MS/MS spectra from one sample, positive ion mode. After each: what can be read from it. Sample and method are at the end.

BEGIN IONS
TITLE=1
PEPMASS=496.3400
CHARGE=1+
60.0813 59 C3H10N+
86.0966 209 C5H12N+
104.1071 803 C5H14NO+
124.9999 71 C2H6O4P+
184.0736 999 C5H15NO4P+
478.3298 63 C24H49NO6P+ (H2O lost)
496.3413 131 C24H51NO7P+ precursor
END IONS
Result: lysophosphatidylcholine; LPC 16:0; C24H50NO7P; [M+H]+. The spectrum gives chain length, not branching or attachment site. Eluted at 373 s.

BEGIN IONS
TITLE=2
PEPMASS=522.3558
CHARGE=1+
74.0438 45
86.0967 190 C5H12N+
95.9977 50
104.1071 888 C5H14NO+
143.0535 46
183.0450 53 C12H7O2+
184.0738 999 C5H15NO4P+
196.2365 56
197.8399 46
471.9857 52
END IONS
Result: Lipid: LPC 18:1 (C26H52NO7P, [M+H]+). Double-bond position and branching are not determined. Eluted at 384 s.

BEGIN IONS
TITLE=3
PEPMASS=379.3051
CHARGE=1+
57.0704 201 C4H9+
71.0859 256 C5H11+
73.0653 32
85.1014 233 C6H13+
89.0599 999 C4H9O2+
133.0860 287 C6H13O3+
177.1124 34
239.1487 30
263.9245 29
301.2159 55
END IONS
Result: Ion formula C20H43O6+; adduct and structure open. Class: Organooxygen compounds. Estimated probability 1.00. Eluted at 379 s.

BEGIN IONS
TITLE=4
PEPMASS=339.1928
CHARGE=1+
159.1174 30
211.1480 33
253.1964 146
299.2011 129 C20H27O2+ (HNaO lost)
321.1448 37
321.1825 999 C20H26NaO2+ (H2O lost)
322.1859 132
339.1937 198 C20H28NaO3+ precursor
END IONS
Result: C20H28NaO3+; most likely C20H28O3 as [M+Na]+. No structure assigned. Estimated probability 0.92. Eluted at 356 s.
Structure candidates for C20H28O3 [M+Na]+, most likely first: CC(C)(O)c1ccc2c(c1)CCC1C(C)(C(=O)O)CCCC21C (0.47); CC(C)c1ccc2c(c1)C(O)CC1C(C)(C(=O)O)CCCC21C (0.10); not listed (0.43)

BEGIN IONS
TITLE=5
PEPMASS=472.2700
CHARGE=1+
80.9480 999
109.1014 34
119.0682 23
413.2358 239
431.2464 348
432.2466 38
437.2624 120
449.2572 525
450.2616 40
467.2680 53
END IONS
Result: Not annotated. Eluted at 344 s.

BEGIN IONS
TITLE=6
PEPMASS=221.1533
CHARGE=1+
93.0701 139 C7H9+ (C7H12O2 lost)
107.0858 356 C8H11+ (C6H10O2 lost)
119.0854 155 C9H11+ (C5H10O2 lost)
156.9700 152
159.1172 144 C12H15+ (C2H6O2 lost)
161.1326 999 C12H17+ (C2H4O2 lost)
175.1485 180 C13H19+ (CH2O2 lost)
185.1331 137 C14H17+ (2 H2O lost)
203.1435 296 C14H19O+ (H2O lost)
221.1539 585 C14H21O2+ precursor
END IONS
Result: C14H21O2+; most likely C14H20O2 as [M+H]+. No structure assigned. Estimated probability 0.84. Eluted at 346 s.

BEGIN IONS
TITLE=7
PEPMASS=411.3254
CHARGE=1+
57.0704 140 C4H9+
80.9481 107
107.0855 132 C8H11+
109.1010 127 C8H13+
173.0962 127 C12H13O+
281.1881 98
285.1849 122 C19H25O2+ (C9H18 lost)
285.2212 237 C20H29O+ (C8H14O lost)
299.2003 283 C20H27O2+ (C8H16 lost)
411.3257 999 C28H43O2+ precursor
END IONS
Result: Ion formula C28H43O2+; adduct and structure open. Estimated probability 0.98. Eluted at 421 s.

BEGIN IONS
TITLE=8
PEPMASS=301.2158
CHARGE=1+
53.9856 53
109.1017 404 C8H13+ (C12H16O2 lost)
123.1172 396 C9H15+ (C11H14O2 lost)
133.1019 149 C10H13+ (C10H16O2 lost)
147.1172 131 C11H15+ (C9H14O2 lost)
199.1490 90 C15H19+ (C5H10O2 lost)
237.8040 65
241.2570 76
255.2111 109 C19H27+ (CH2O2 lost)
301.2157 999 C20H29O2+ precursor
END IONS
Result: Ion formula C20H29O2+; adduct and structure open. Estimated probability 1.00. Eluted at 383 s.

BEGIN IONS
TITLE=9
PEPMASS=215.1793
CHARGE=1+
95.0856 93 C7H11+ (C9H12 lost)
105.0699 90 C8H9+ (C8H14 lost)
107.0855 91 C8H11+ (C8H12 lost)
119.0856 98 C9H11+ (C7H12 lost)
121.1012 87 C9H13+ (C7H10 lost)
133.1012 141 C10H13+ (C6H10 lost)
145.1014 102 C11H13+ (C5H10 lost)
159.1169 140 C12H15+ (C4H8 lost)
173.1325 69 C13H17+ (C3H6 lost)
215.1796 999 C16H23+ precursor
END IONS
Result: Ion formula C16H23+; adduct and structure open. Estimated probability 1.00. Eluted at 345 s.

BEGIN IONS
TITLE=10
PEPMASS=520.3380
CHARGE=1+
60.0812 35
86.0965 209 C5H12N+
104.1070 785 C5H14NO+
124.9997 75 C2H6O4P+
184.0735 999 C5H15NO4P+
415.0708 21
502.3289 22
520.3417 33 C26H51NO7P+ precursor
END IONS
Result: Lipid: LPC 18:2 (C26H50NO7P, [M+H]+). The chain is known only by its carbons and double bonds. Eluted at 360 s.

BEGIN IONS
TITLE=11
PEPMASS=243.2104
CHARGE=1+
81.0700 118 C6H9+ (C12H18 lost)
95.0856 134 C7H11+ (C11H16 lost)
121.1013 87 C9H13+ (C9H14 lost)
133.1011 91 C10H13+ (C8H14 lost)
135.1168 138 C10H15+ (C8H12 lost)
147.1168 146 C11H15+ (C7H12 lost)
149.1324 105 C11H17+ (C7H10 lost)
173.1323 82 C13H17+ (C5H10 lost)
187.1481 133 C14H19+ (C4H8 lost)
243.2107 999 C18H27+ precursor
END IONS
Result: Ion formula C18H27+; adduct and structure open. Estimated probability 1.00. Eluted at 345 s.

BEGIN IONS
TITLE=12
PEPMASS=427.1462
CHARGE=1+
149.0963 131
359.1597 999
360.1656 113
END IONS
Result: Unassigned. Eluted at 364 s.

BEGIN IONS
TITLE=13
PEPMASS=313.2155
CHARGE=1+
81.0701 94 C6H9+
133.1008 111 C10H13+ (C11H16O2 lost)
159.1166 250 C12H15+ (C9H14O2 lost)
185.0957 168 C13H13O+ (C8H16O lost)
192.9113 82
211.1473 86
248.9000 276
253.1953 999 C19H25+ (C2H4O2 lost)
254.1976 87
267.1740 102 C19H23O+ (C2H6O lost)
END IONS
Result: Ion formula C21H29O2+; adduct and structure open. Estimated probability 1.00. Eluted at 378 s.

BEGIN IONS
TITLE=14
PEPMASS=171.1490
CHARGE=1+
72.0447 631 C3H6NO+ (C6H13N lost)
72.9374 131
83.0857 140 C6H11+ (C3H8N2O lost)
88.9527 248
89.0710 765 C3H9N2O+ (C6H10 lost)
89.9398 81
130.9664 132
147.9690 83
148.9771 380
171.1493 999 C9H19N2O+ precursor
END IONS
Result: Ion formula C9H19N2O+; adduct and structure open. Estimated probability 0.96. Eluted at 349 s.
Structure candidates for C9H18N2O [M+H]+, most likely first: 3-Cyclohexyl-1,1-dimethylurea, CN(C)C(=O)NC1CCCCC1 (0.38); not listed (0.62)

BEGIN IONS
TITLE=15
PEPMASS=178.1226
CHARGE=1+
58.0655 106 C3H8N+ (C8H8O lost)
66.9834 45
70.9420 69
88.0219 83
91.0544 113 C7H7+ (C4H9NO lost)
111.9685 85
118.9436 65
119.0491 511 C8H7O+ (C3H9N lost)
155.9747 289
178.1225 999 C11H16NO+ precursor
END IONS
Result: Ion formula C11H16NO+; adduct and structure open. Estimated probability 1.00. Eluted at 415 s.
Structure candidates for C11H16NO [M]+, most likely first: trimethyl(phenacyl)azanium, C[N+](C)(C)CC(=O)c1ccccc1 (0.23); (3-formylphenyl)methyl-trimethylazanium, C[N+](C)(C)Cc1cccc(C=O)c1 (0.18); (2-formylphenyl)methyl-trimethylazanium, C[N+](C)(C)Cc1ccccc1C=O (0.17); (4-formylphenyl)methyl-trimethylazanium, C[N+](C)(C)Cc1ccc(C=O)cc1 (0.04); not listed (0.38)

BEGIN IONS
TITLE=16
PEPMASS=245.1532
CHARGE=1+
81.0703 76 C6H9+ (C10H12O2 lost)
85.0647 64 C5H9O+ (C11H12O lost)
108.9015 62
109.1009 59 C8H13+ (C8H8O2 lost)
149.0963 999 C10H13O+ (C6H8O lost)
165.0907 62 C10H13O2+ (C6H8 lost)
199.1488 59 C15H19+ (CH2O2 lost)
201.1282 327 C14H17O+ (C2H4O lost)
227.1441 293 C16H19O+ (H2O lost)
245.1547 290 C16H21O2+ precursor
END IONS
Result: Ion formula C16H21O2+; adduct and structure open. Estimated probability 1.00. Eluted at 352 s.

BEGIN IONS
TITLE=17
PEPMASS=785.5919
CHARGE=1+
95.0855 48 C7H11+
135.1169 66 C10H15+
149.1325 49 C11H17+
161.1328 50 C12H17+
195.1378 52 C12H19O2+
215.1796 82 C16H23+
321.2585 54 C24H33+
339.2688 145 C24H35O+
357.2791 999 C24H37O2+
358.2824 113
END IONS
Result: Ion formula C48H81O8+; adduct and structure open. Estimated probability 1.00. Eluted at 347 s.
Structure candidates for C24H40O4 [2M+H]+, most likely first: Deoxycholic acid, CC(CCC(=O)O)C1CCC2C3CCC4CC(O)CCC4(C)C3CC(O)C12C (0.30); ChenoDeoxyCholic acid, CC(CCC(=O)O)C1CCC2C3C(O)CC4CC(O)CCC4(C)C3CCC12C (0.13); Hyodeoxycholic acid, CC(CCC(=O)O)C1CCC2C3CC(O)C4CC(O)CCC4(C)C3CCC12C (0.05); CC(CCC(=O)O)C1CCC2C3CCC4CC(O)CCC4(C)C3C(O)CC12C (0.04); 1beta,3alpha-Dihydroxy-5beta-cholan-24-oic Acid, CC(CCC(=O)O)C1CCC2C3CCC4CC(O)CC(O)C4(C)C3CCC12C (0.03); not listed (0.45)

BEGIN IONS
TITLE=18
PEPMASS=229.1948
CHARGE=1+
81.0701 73 C6H9+ (C11H16 lost)
95.0856 77 C7H11+ (C10H14 lost)
121.1013 79 C9H13+ (C8H12 lost)
133.1011 106 C10H13+ (C7H12 lost)
135.1170 91 C10H15+ (C7H10 lost)
147.1168 88 C11H15+ (C6H10 lost)
159.1173 68 C12H15+ (C5H10 lost)
173.1324 95 C13H17+ (C4H8 lost)
187.1485 63 C14H19+ (C3H6 lost)
229.1952 999 C17H25+ precursor
END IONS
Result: Ion formula C17H25+; adduct and structure open. Estimated probability 0.99. Eluted at 345 s.

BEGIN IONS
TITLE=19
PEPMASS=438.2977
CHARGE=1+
69.0703 29
84.0811 105 C5H10N+
109.1008 28
266.2844 999 C18H36N+ (C3H9O6P lost)
267.2881 101
284.2953 417 C18H38NO+ (C3H7O5P lost)
285.2981 30
364.2594 32
420.2874 164 C21H43NO5P+ (H2O lost)
438.2989 156 C21H45NO6P+ precursor
END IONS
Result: C21H44NO6P, seen as [M+H]+: LPE O-16:1. Double-bond position and branching are not determined. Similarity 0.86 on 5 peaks. Eluted at 381 s.

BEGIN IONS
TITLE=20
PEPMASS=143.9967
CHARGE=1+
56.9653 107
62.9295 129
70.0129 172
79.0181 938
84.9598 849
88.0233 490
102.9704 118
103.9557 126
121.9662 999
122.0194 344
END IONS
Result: Not annotated. Eluted at 342 s.

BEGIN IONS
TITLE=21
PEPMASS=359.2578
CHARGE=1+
81.0701 73 C6H9+
151.0755 469 C9H11O2+
161.0968 83 C11H13O+ (C12H22O2 lost)
175.1115 273 C12H15O+ (C11H20O2 lost)
177.0911 290 C11H13O2+ (C12H22O lost)
189.1269 107 C13H17O+ (C10H18O2 lost)
191.1064 999 C12H15O2+ (C11H20O lost)
205.1222 299 C13H17O2+ (C10H18O lost)
218.2630 77
359.2580 115 C23H35O3+ precursor
END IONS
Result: Ion formula C23H35O3+; adduct and structure open. Estimated probability 1.00. Eluted at 410 s.

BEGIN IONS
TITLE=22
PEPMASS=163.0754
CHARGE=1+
69.9320 20
100.0244 133
105.0337 999 C7H5O+ (C3H6O lost)
106.0373 23
107.0865 28
113.9639 86
130.0677 20
163.0757 218 C10H11O2+ precursor
END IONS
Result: Ion formula C10H11O2+; adduct and structure open. Estimated probability 1.00. Eluted at 394 s.
Structure candidates for C10H10O2 [M+H]+, most likely first: Benzoylacetone, CC(=O)CC(=O)c1ccccc1 (0.41); Allyl benzoate, C=CCOC(=O)c1ccccc1 (0.10); not listed (0.49)

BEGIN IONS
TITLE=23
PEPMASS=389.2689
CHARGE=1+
69.0704 51 C5H9+
81.0697 65 C6H9+
91.9115 64
149.0961 267 C10H13O+
163.1121 66 C11H15O+
165.0915 999 C10H13O2+
205.1223 280 C13H17O2+ (C11H20O2 lost)
299.8008 70
371.2590 92 C24H35O3+ (H2O lost)
END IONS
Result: Ion formula C24H37O4+; adduct and structure open. Estimated probability 1.00. Eluted at 386 s.

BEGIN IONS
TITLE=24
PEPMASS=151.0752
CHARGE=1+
79.0543 39
81.0703 36
87.0042 127
88.0044 56
95.0855 67 C7H11+ (C2O2 lost)
105.0700 999 C8H9+ (CH2O2 lost)
123.0805 123 C8H11O+ (CO lost)
128.0194 62
133.0649 453 C9H9O+ (H2O lost)
151.0756 791 C9H11O2+ precursor
END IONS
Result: C9H11O2+; most likely C9H10O2 as [M+H]+. No structure assigned. Estimated probability 0.98. Eluted at 368 s.
Structure candidates for C9H10O2 [M+H]+, most likely first: Hydrocinnamic acid, O=C(O)CCc1ccccc1 (0.30); CC(=O)c1cc(C)ccc1O (0.05); not listed (0.65)

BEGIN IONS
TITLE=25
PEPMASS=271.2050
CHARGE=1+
71.9084 48
90.0551 95
109.1013 999 C8H13+ (C11H14O lost)
123.1165 65 C9H15+ (C10H12O lost)
180.1022 50
189.1275 127 C13H17O+ (C6H10 lost)
271.2066 668 C19H27O+ precursor
END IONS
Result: Ion formula C19H27O+; adduct and structure open. Estimated probability 0.96. Eluted at 370 s.

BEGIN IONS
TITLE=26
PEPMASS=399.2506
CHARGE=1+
55.0548 396 C4H7+
57.0704 864 C4H9+
64.9779 85
83.0857 373 C6H11+
98.9841 105 H4O4P+
101.0963 574 C6H13O+
143.0105 223 C2H8O5P+
194.9349 90
199.0731 999 C6H16O5P+
299.1612 367 C12H28O6P+ (C6H12O lost)
END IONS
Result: Ion formula C18H40O7P+; adduct and structure open. Estimated probability 1.00. Eluted at 392 s.

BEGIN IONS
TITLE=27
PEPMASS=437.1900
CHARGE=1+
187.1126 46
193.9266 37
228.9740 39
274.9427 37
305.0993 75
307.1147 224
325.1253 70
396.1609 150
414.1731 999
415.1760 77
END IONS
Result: No annotation. Eluted at 419 s.

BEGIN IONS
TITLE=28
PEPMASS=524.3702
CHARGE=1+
86.0922 24
86.0963 181 C5H12N+
91.9125 26
104.1070 796 C5H14NO+
124.9993 21
152.9957 22
175.0280 22
184.0732 999 C5H15NO4P+
364.8160 23
524.3726 102 C26H55NO7P+ precursor
END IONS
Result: LPC 18:0, C26H54NO7P, [M+H]+; lysophosphatidylcholine by its class-specific fragments. The spectrum gives chain length, not branching or attachment site. Eluted at 412 s.

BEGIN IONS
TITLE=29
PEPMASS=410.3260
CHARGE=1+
81.0701 69 C6H9+
135.1168 110 C10H15+
147.1169 71 C11H15+
149.1327 77 C11H17+
161.1327 97 C12H17+
175.1483 80 C13H19+
215.1798 121 C16H23+ (C8H21NO4 lost)
339.2689 145 C24H35O+ (H9NO3 lost)
357.2790 999 C24H37O2+ (2 H2O + NH3 lost)
358.2820 132
END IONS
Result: [M+NH4]+ of C24H40O4: ChenoDeoxyCholic acid, CC(CCC(=O)O)C1CCC2C3C(O)CC4CC(O)CCC4(C)C3CCC12C, or an isomer much like it. Estimated probability 0.91. Eluted at 346 s.
Structure candidates for C24H40O4 [M+NH4]+, most likely first: Deoxycholic acid, CC(CCC(=O)O)C1CCC2C3CCC4CC(O)CCC4(C)C3CC(O)C12C (0.30); ChenoDeoxyCholic acid, CC(CCC(=O)O)C1CCC2C3C(O)CC4CC(O)CCC4(C)C3CCC12C (0.11); Hyodeoxycholic acid, CC(CCC(=O)O)C1CCC2C3CC(O)C4CC(O)CCC4(C)C3CCC12C (0.09); 11beta,12beta-Dihydroxy-5beta-cholan-24-oic Acid, CC(CCC(=O)O)C1CCC2C3CCC4CCCCC4(C)C3C(O)C(O)C12C (0.05); CC(CCC(=O)O)C1CCC2C3CCC4CC(O)CCC4(C)C3C(O)CC12C (0.05); not listed (0.40)

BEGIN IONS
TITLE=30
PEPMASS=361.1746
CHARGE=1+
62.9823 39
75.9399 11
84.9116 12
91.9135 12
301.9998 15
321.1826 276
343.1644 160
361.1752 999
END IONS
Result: Not annotated. Eluted at 355 s.

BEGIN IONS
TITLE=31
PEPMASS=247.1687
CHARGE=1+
81.0701 186 C6H9+ (C10H14O2 lost)
105.0700 194 C8H9+ (C8H14O2 lost)
119.0855 341 C9H11+ (C7H12O2 lost)
124.0870 231
133.1012 276 C10H13+ (C6H10O2 lost)
145.1014 181 C11H13+ (C5H10O2 lost)
187.1483 497 C14H19+ (C2H4O2 lost)
211.1479 235 C16H19+ (2 H2O lost)
229.1591 266 C16H21O+ (H2O lost)
247.1693 999 C16H23O2+ precursor
END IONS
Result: Ion formula C16H23O2+; adduct and structure open. Estimated probability 1.00. Eluted at 345 s.

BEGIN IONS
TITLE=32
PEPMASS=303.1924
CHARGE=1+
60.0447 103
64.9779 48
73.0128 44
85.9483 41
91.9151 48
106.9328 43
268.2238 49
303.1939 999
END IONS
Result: No annotation. Eluted at 366 s.

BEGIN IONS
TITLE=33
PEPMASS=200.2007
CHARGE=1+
74.0968 389 C4H12N+ (C8H14O lost)
88.0759 156 C4H10NO+ (C8H16 lost)
90.9767 231
100.0758 66 C5H10NO+ (C7H16 lost)
102.0916 55 C5H12NO+ (C7H14 lost)
116.1069 53 C6H14NO+ (C6H12 lost)
117.9597 180
135.9704 46
158.1542 108 C9H20NO+ (C3H6 lost)
200.2009 999 C12H26NO+ precursor
END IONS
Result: C12H26NO+; most likely C12H25NO as [M+H]+. No structure assigned. Estimated probability 0.95. Eluted at 359 s.
Structure candidates for C12H25NO [M+H]+, most likely first: N,N-diethyloctanamide, CCCCCCCC(=O)N(CC)CC (0.34); N-methyl-N-propyloctanamide, CCCCCCCC(=O)N(C)CCC (0.08); Dodecanamide, CCCCCCCCCCCC(N)=O (0.03); not listed (0.55)

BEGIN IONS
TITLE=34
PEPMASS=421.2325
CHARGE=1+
80.9482 38
90.9768 20
141.0887 16
146.9819 483 C2H5NaO4P+
203.0444 78 C6H13NaO4P+
221.0557 166 C6H15NaO5P+
226.9518 14
321.1436 356 C12H27NaO6P+ (C6H12O lost)
322.1482 20
421.2330 999 C18H39NaO7P+ precursor
END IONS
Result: C18H39NaO7P+; most likely C18H39O7P as [M+Na]+. No structure assigned. Estimated probability 0.99. Eluted at 393 s.
Structure candidates for C18H39O7P [M+Na]+, most likely first: Tri(butoxyethyl)phosphate, CCCCOCCOP(=O)(OCCOCCCC)OCCOCCCC (0.17); not listed (0.83)

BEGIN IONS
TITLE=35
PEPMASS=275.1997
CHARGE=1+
107.0858 155 C8H11+ (C10H16O2 lost)
119.0852 139 C9H11+ (C9H16O2 lost)
121.1013 201 C9H13+ (C9H14O2 lost)
133.1012 244 C10H13+ (C8H14O2 lost)
135.1170 158 C10H15+ (C8H12O2 lost)
147.1166 250 C11H15+ (C7H12O2 lost)
161.1328 211 C12H17+ (C6H10O2 lost)
215.1791 150 C16H23+ (C2H4O2 lost)
257.1910 148 C18H25O+ (H2O lost)
275.2003 999 C18H27O2+ precursor
END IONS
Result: Ion formula C18H27O2+; adduct and structure open. Estimated probability 1.00. Eluted at 345 s.

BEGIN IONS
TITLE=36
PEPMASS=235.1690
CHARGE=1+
52.0281 13
57.0704 151 C4H9+ (C11H14O2 lost)
60.0812 15
71.0723 13
119.0854 16 C9H11+ (C6H12O2 lost)
179.1068 230 C11H15O2+ (C4H8 lost)
190.1062 17
235.1696 999 C15H23O2+ precursor
END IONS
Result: C15H23O2+; most likely C15H22O2 as [M+H]+. No structure assigned. Estimated probability 0.98. Eluted at 380 s.
Structure candidates for C15H22O2 [M+H]+, most likely first: 3,5-Ditert-butyl-4-hydroxybenzaldehyde, CC(C)(C)c1cc(C=O)cc(C(C)(C)C)c1O (0.47); 3,5-Di-tert-butylsalicylaldehyde, CC(C)(C)c1cc(C=O)c(O)c(C(C)(C)C)c1 (0.09); butan-2-yl 4-tert-butylbenzoate, CCC(C)OC(=O)c1ccc(C(C)(C)C)cc1 (0.05); 2-methylpropyl 4-butylbenzoate, CCCCc1ccc(C(=O)OCC(C)C)cc1 (0.03); not listed (0.36)

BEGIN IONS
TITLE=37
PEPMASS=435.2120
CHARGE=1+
53.0638 43
54.9808 39
80.9475 50
90.9769 68
115.0758 219 C6H11O2+
146.9821 330 C2H5NaO4P+
321.1445 999 C12H27NaO6P+ (C6H10O2 lost)
END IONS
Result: C18H37NaO8P+; most likely C18H37O8P as [M+Na]+. No structure assigned. Estimated probability 0.96. Eluted at 372 s.
Structure candidates for C18H37O8P [M+Na]+, most likely first: bis(2-butoxyethyl) 2-(4-oxobutoxy)ethyl phosphate, CCCCOCCOP(=O)(OCCOCCCC)OCCOCCCC=O (0.11); CCCCOCCOP(=O)(OCCOCCCC)OCCOC(=O)CCC (in silico) (0.08); CCCCOCCOP(=O)(OCCOCCCC)OCCOC(=O)C(C)C (in silico) (0.03); not listed (0.78)

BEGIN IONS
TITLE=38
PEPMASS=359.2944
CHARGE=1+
81.0701 696 C6H9+
93.0702 320 C7H9+
95.0856 596 C7H11+
107.0855 452 C8H11+
109.1012 482 C8H13+
121.1012 650 C9H13+
135.1168 999 C10H15+
149.1326 732 C11H17+
163.1490 343 C12H19+ (C12H20O2 lost)
359.2950 881 C24H39O2+ precursor
END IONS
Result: Level 2: Lithocholic acid | C24H40O3 | [M+H-H2O]+ | CC(CCC(=O)O)C1CCC2C3CCC4CC(O)CCC4(C)C3CCC12C. Eluted at 396 s.

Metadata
Organism or sample type: Rattus norvegicus
Mass spectrometer: Q Exactive
Preparation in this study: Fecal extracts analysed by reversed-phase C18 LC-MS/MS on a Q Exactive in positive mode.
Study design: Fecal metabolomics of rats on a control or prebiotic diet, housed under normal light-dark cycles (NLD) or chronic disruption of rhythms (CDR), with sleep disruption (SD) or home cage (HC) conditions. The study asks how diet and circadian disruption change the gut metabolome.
Run details: treatment: prebiotic diet; setting: chronic disruption of rhythms; material: feces
Study: ONR Primary - Rat - fecal
Repository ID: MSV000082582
